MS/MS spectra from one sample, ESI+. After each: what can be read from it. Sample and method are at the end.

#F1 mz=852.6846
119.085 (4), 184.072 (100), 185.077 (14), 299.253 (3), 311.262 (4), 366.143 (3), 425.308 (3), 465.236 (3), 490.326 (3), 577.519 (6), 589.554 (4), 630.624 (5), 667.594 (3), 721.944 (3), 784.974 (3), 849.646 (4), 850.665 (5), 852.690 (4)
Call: ether phosphatidylcholine; PC O-42:4; C50H94NO7P; [M+H]+. Sum composition; the individual chains are not resolved. It comes off at 7.5 min.

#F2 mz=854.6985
163.170 (3), 181.028 (3), 184.072 (100), 204.098 (3), 205.086 (3), 253.107 (3), 283.168 (3), 366.137 (3), 395.974 (3), 449.378 (3), 523.268 (3), 577.516 (13, C37H69O4+), 583.378 (3), 623.343 (3), 647.613 (3), 740.493 (3), 770.300 (3), 854.698 (10, C50H97NO7P+ (precursor))
Call: Lipid: PC O-42:3 (C50H96NO7P, [M+H]+). It comes off at 7.4 min.

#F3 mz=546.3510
104.104 (28), 146.980 (26), 164.988 (3), 184.072 (52), 190.959 (2), 207.993 (3), 251.121 (2), 341.303 (30, C21H41O3+), 342.307 (7), 364.197 (4), 443.254 (6), 461.257 (3), 477.224 (6), 487.278 (100, C23H45NaO7P+ loss of C3H9N), 488.282 (25), 489.286 (7), 506.358 (2), 546.348 (14, C26H54NNaO7P+ (precursor))
Call: Tentative: LPC 18:0 (C26H54NO7P, [M+Na]+). Belongs to lysophosphatidylcholine. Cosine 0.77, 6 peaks. It comes off at 7.4 min.

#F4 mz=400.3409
85.027 (100, C4H5O2+), 95.058 (3), 95.082 (6), 103.036 (3), 115.088 (3), 129.077 (10), 139.960 (3), 144.102 (18, C7H14NO2+), 179.177 (3), 237.992 (3), 239.237 (3), 243.050 (3), 283.260 (3), 298.272 (3), 317.202 (3), 341.265 (17, C20H37O4+ loss of C3H9N), 342.274 (6), 400.339 (41, C23H46NO4+ (precursor))
Call: Lipid: CAR 16:0 (C23H45NO4, [M+H]+). It comes off at 7.4 min.

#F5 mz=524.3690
86.095 (4), 104.105 (19, C5H14NO+), 124.998 (7, C2H6O4P+), 184.072 (100), 185.075 (5), 258.109 (3), 341.303 (6, C21H41O3+), 506.358 (4, C26H53NO6P+ loss of H2O), 524.369 (10, C26H55NO7P+ (precursor))
Call: Fragments are those of a lysophosphatidylcholine. Mass fits LPC 18:0, C26H54NO7P, as [M+H]+. It comes off at 7.4 min.

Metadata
Organism: Homo sapiens
Acquired on: maXis
Clinical group: cystic fibrosis
Extract: ethyl acetate and methanol
Material: sputum
Method: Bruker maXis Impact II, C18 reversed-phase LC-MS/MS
Data set: Longitudinal CF Sputum Samples
Keywords: Cystic Fibrosis
Accession: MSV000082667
